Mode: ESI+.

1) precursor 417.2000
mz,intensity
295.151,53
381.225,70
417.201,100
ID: Unassigned. Observed at 539 s.

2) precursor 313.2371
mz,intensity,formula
79.054,21,C6H7+
81.070,45,C6H9+
85.101,50,C6H13+
93.070,38,C7H9+
95.085,67,C7H11+
99.080,23,C6H11O+
107.085,28,C8H11+
113.096,70,C7H13O+
121.101,73,C9H13+ loss of C9H20O4
139.112,50,C9H15O+ loss of C9H18O3
147.117,33,C11H15+ loss of C7H18O4
149.096,22,C10H13O+ loss of C8H20O3
165.127,29,C11H17O+ loss of C7H16O3
167.107,20,C10H15O2+ loss of C8H18O2
185.117,19,C10H17O3+ loss of C8H16O
203.128,21,C10H19O4+ loss of C8H14
277.216,77,C18H29O2+ loss of 2 H2O
295.226,100,C18H31O3+ loss of H2O
ID: The ion is C18H33O4+. Confidence 0.99. Observed at 541 s.

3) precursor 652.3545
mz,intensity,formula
83.049,8,C5H7O+
101.060,16,C5H9O2+
111.044,63,C6H7O2+
129.055,20,C6H9O3+
169.086,24,C9H13O3+
187.097,69,C9H15O4+
227.128,19,C12H19O4+
245.138,100,C12H21O5+
373.186,25,C18H29O8+
431.228,22,C21H35O9+
559.275,10,C27H43O12+ loss of C3H11NO2
617.318,15,C30H49O13+ loss of H2O + NH3
ID: Likely formula C30H50O14 ([M+NH4]+, ion C30H54NO14+). Class: Carboxylic acids and derivatives. Confidence 0.92. Observed at 541 s.

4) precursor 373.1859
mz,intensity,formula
83.049,14,C5H7O+
101.060,25,C5H9O2+
111.044,75,C6H7O2+
129.055,24,C6H9O3+
147.065,4,C6H11O4+
169.086,18,C9H13O3+
187.097,100,C9H15O4+ loss of C9H14O4
227.128,11,C12H19O4+ loss of C6H10O4
245.138,5,C12H21O5+ loss of C6H8O3
373.186,34,C18H29O8+ precursor
ID: The ion is C18H29O8+. Confidence 0.96. Observed at 541 s.

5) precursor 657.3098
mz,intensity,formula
83.049,2,C5H7O+
97.101,2,C7H13+
101.060,4,C5H9O2+
111.044,13,C6H7O2+
125.096,2,C8H13O+
129.055,5,C6H9O3+
169.047,2,C6H10NaO4+
169.086,4,C9H13O3+
187.097,7,C9H15O4+
209.079,2,C9H14NaO4+
227.089,25,C9H16NaO5+
227.124,3,
245.139,8,C12H21O5+
267.120,11,C12H20NaO5+
413.179,40,C18H30NaO9+
453.210,21,C21H34NaO9+
657.310,100,C30H50NaO14+ precursor
ID: Likely formula C30H50O14 ([M+Na]+, ion C30H50NaO14+). Class: Carboxylic acids and derivatives. Confidence 0.96. Observed at 542 s.

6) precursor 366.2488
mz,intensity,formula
111.044,20,C6H7O2+
115.076,7,C6H11O2+
129.055,7,C6H9O3+
131.107,24,C7H15O2+
143.070,8,C7H11O3+
161.081,4,C7H13O4+
201.112,100,C10H17O4+ loss of C7H19NO3
ID: Likely formula C17H32O7 ([M+NH4]+, ion C17H36NO7+). Class: Fatty Acyls. Confidence 0.98. Observed at 544 s.

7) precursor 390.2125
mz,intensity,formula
83.049,7,C5H7O+
101.060,14,C5H9O2+
111.044,52,C6H7O2+
129.055,16,C6H9O3+
169.086,18,C9H13O3+
187.097,99,C9H15O4+
227.128,13,C12H19O4+ loss of C6H13NO4
245.138,8,C12H21O5+ loss of C6H11NO3
373.186,100,C18H29O8+ loss of NH3
ID: The ion is C18H32NO8+. Confidence 1.00. Observed at 546 s.

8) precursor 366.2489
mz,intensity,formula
89.060,5,C4H9O2+
111.044,17,C6H7O2+
115.075,9,C6H11O2+
143.070,7,C7H11O3+
155.070,28,C8H11O3+
187.096,100,C9H15O4+ loss of C8H21NO3
207.159,7,C10H23O4+ loss of C7H13NO3
261.133,8,
ID: Likely formula C17H32O7 ([M+NH4]+, ion C17H36NO7+). Confidence 0.99. Observed at 554 s.
Candidates for C17H32O7 [M+NH4]+, with the chance of each: CCCCOCCOCCOCCOC(=O)CCCCC(=O)OC (in silico) 0.15; other 0.85

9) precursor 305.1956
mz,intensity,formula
75.064,21,
83.049,12,C5H7O+
89.060,26,C4H9O2+
100.076,20,
102.091,12,
111.044,58,C6H7O2+ loss of C9H22O4
115.075,42,C6H11O2+ loss of C9H18O4
118.086,67,
119.090,28,
129.055,25,C6H9O3+ loss of C9H20O3
143.070,21,C7H11O3+ loss of C8H18O3
145.122,11,C8H17O2+ loss of C7H12O4
155.070,53,C8H11O3+ loss of C7H18O3
161.081,18,C7H13O4+ loss of C8H16O2
163.133,11,C8H19O3+ loss of C7H10O3
187.096,100,C9H15O4+ loss of C6H14O2
242.211,9,
287.277,9,
ID: Likely formula C15H28O6 ([M+H]+, ion C15H29O6+). Confidence 0.96. Observed at 560 s.

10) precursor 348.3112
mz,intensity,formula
88.076,9,C4H10NO+
100.076,2,C5H10NO+
102.091,2,C5H12NO+
118.086,45,C5H12NO2+
144.102,7,C7H14NO2+
162.113,17,C7H16NO3+ loss of C12H26O
330.301,4,C19H40NO3+ loss of H2O
348.312,100,C19H42NO4+ precursor
ID: Likely formula C19H41NO4 ([M+H]+, ion C19H42NO4+). Class: Organooxygen compounds. Confidence 0.99. Observed at 563 s.
Candidates for C19H41NO4 [M+H]+, with the chance of each: 1-[bis(2-hydroxyethyl)amino]-3-dodecoxypropan-2-ol, CCCCCCCCCCCCOCC(O)CN(CCO)CCO 0.47; other 0.53

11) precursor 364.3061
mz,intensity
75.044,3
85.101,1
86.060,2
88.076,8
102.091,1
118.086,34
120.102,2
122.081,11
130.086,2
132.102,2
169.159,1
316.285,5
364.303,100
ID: Unknown. Observed at 568 s.

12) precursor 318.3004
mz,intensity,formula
88.076,41,C4H10NO+
113.060,7,C6H9O2+
114.092,7,C6H12NO+
132.102,25,C6H14NO2+ loss of C12H26O
300.293,2,
318.300,100,C18H40NO3+ precursor
ID: The ion is C18H40NO3+. Class: Organooxygen compounds. Confidence 1.00. Observed at 569 s.

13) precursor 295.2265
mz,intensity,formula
79.054,9,C6H7+
81.070,14,C6H9+
83.086,8,C6H11+
85.101,11,C6H13+
93.070,11,C7H9+
95.086,14,C7H11+
97.101,9,C7H13+ loss of C11H18O3
99.081,17,C6H11O+ loss of C12H20O2
107.086,11,C8H11+ loss of C10H20O3
109.101,10,C8H13+ loss of C10H18O3
113.096,12,C7H13O+ loss of C11H18O2
121.101,10,C9H13+ loss of C9H18O3
125.096,9,C8H13O+ loss of C10H18O2
135.117,8,C10H15+ loss of C8H16O3
155.107,15,C9H15O2+ loss of C9H16O
165.128,13,C11H17O+ loss of C7H14O2
277.216,42,C18H29O2+ loss of H2O
295.226,100,C18H31O3+ precursor
ID: The ion is C18H31O3+. Confidence 1.00. Observed at 575 s.

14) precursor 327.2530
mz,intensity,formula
81.070,21,C6H9+
85.101,81,C6H13+
93.070,19,C7H9+
95.086,32,C7H11+
107.086,19,C8H11+
113.096,100,C7H13O+
121.101,44,C9H13+
131.086,13,C10H11+ loss of C9H24O4
139.112,28,C9H15O+ loss of C10H20O3
141.127,14,C9H17O+ loss of C10H18O3
147.117,14,C11H15+ loss of C8H20O4
149.096,27,C10H13O+ loss of C9H22O3
155.107,16,C9H15O2+ loss of C10H20O2
165.128,22,C11H17O+ loss of C8H18O3
183.138,19,C11H19O2+ loss of C8H16O2
277.216,73,C18H29O2+ loss of CH6O2
295.226,32,C18H31O3+ loss of CH4O
309.243,35,C19H33O3+ loss of H2O
ID: Likely formula C19H34O4 ([M+H]+, ion C19H35O4+). Confidence 0.95. Observed at 580 s.

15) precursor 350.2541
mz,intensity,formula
83.049,6,C5H7O+
101.060,35,C5H9O2+
111.044,49,C6H7O2+
129.055,52,C6H9O3+
147.065,43,C6H11O4+
203.092,38,
315.217,100,C17H31O5+ loss of H2O + NH3
ID: Likely formula C17H32O6 ([M+NH4]+, ion C17H36NO6+). Confidence 0.99. Observed at 582 s.

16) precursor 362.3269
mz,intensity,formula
75.044,2,C3H7O2+
85.101,2,C6H13+
88.076,4,C4H10NO+
100.076,2,C5H10NO+
102.091,9,C5H12NO+
113.096,2,C7H13O+
118.086,2,C5H12NO2+
120.102,13,C5H14NO2+
121.101,2,C9H13+
132.102,14,C6H14NO2+
158.118,2,C8H16NO2+
176.128,5,C8H18NO3+ loss of C12H26O
277.216,5,
295.226,4,
309.242,3,
318.301,2,C18H40NO3+ loss of C2H4O
330.301,3,C19H40NO3+ loss of CH4O
362.327,100,C20H44NO4+ precursor
ID: The ion is C20H44NO4+. Class: Organonitrogen compounds. Confidence 1.00. Observed at 583 s.

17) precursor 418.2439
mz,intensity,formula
83.049,5,C5H7O+
101.060,11,C5H9O2+
111.044,36,C6H7O2+
129.055,19,C6H9O3+
183.102,9,C10H15O3+
201.112,72,C10H17O4+
255.159,6,C14H23O4+ loss of C6H13NO4
273.170,8,C14H25O5+ loss of C6H11NO3
401.217,100,C20H33O8+ loss of NH3
ID: The ion is C20H36NO8+. Confidence 1.00. Observed at 584 s.

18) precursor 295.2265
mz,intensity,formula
79.054,10,C6H7+
81.070,19,C6H9+
83.086,9,C6H11+
93.070,18,C7H9+
95.086,19,C7H11+
97.101,11,C7H13+ loss of C11H18O3
99.080,19,C6H11O+ loss of C12H20O2
107.086,14,C8H11+ loss of C10H20O3
109.101,14,C8H13+ loss of C10H18O3
121.101,13,C9H13+ loss of C9H18O3
125.096,8,C8H13O+ loss of C10H18O2
133.101,9,C10H13+ loss of C8H18O3
135.117,9,C10H15+ loss of C8H16O3
151.112,16,C10H15O+ loss of C8H16O2
161.133,8,C12H17+ loss of C6H14O3
165.128,8,C11H17O+ loss of C7H14O2
277.216,66,C18H29O2+ loss of H2O
295.226,100,C18H31O3+ precursor
ID: The ion is C18H31O3+. Confidence 1.00. Observed at 598 s.

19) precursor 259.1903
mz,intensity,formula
83.049,24,C5H7O+ loss of C9H20O3
101.059,71,C5H9O2+ loss of C9H18O2
111.044,100,C6H7O2+ loss of C8H20O2
129.054,24,C6H9O3+ loss of C8H18O
147.065,6,C6H11O4+ loss of C8H16
ID: Likely formula C14H26O4 ([M+H]+, ion C14H27O4+). Class: Fatty Acyls. Confidence 1.00. Observed at 602 s.
Candidates for C14H26O4 [M+H]+, with the chance of each: Diisobutyl adipate, CC(C)COC(=O)CCCCC(=O)OCC(C)C 0.25; dibutyladipate, CCCCOC(=O)CCCCC(=O)OCCCC 0.14; other 0.61

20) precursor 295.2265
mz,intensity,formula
79.054,14,C6H7+
81.070,26,C6H9+
83.086,14,C6H11+
93.070,21,C7H9+
95.086,22,C7H11+
97.101,24,C7H13+ loss of C11H18O3
99.080,20,C6H11O+ loss of C12H20O2
107.086,22,C8H11+ loss of C10H20O3
109.101,21,C8H13+ loss of C10H18O3
113.096,12,C7H13O+ loss of C11H18O2
121.101,14,C9H13+ loss of C9H18O3
125.096,24,C8H13O+ loss of C10H18O2
151.112,16,C10H15O+ loss of C8H16O2
155.107,18,C9H15O2+ loss of C9H16O
165.128,15,C11H17O+ loss of C7H14O2
189.112,25,
277.216,78,C18H29O2+ loss of H2O
295.227,100,C18H31O3+ precursor
ID: The ion is C18H31O3+. Confidence 1.00. Observed at 604 s.

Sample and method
Source given for the study: environmental samples
Acquired on: Q Exactive
Extract: solid-phase extraction (PPL)
Setting: coral reef, Moorea
Material: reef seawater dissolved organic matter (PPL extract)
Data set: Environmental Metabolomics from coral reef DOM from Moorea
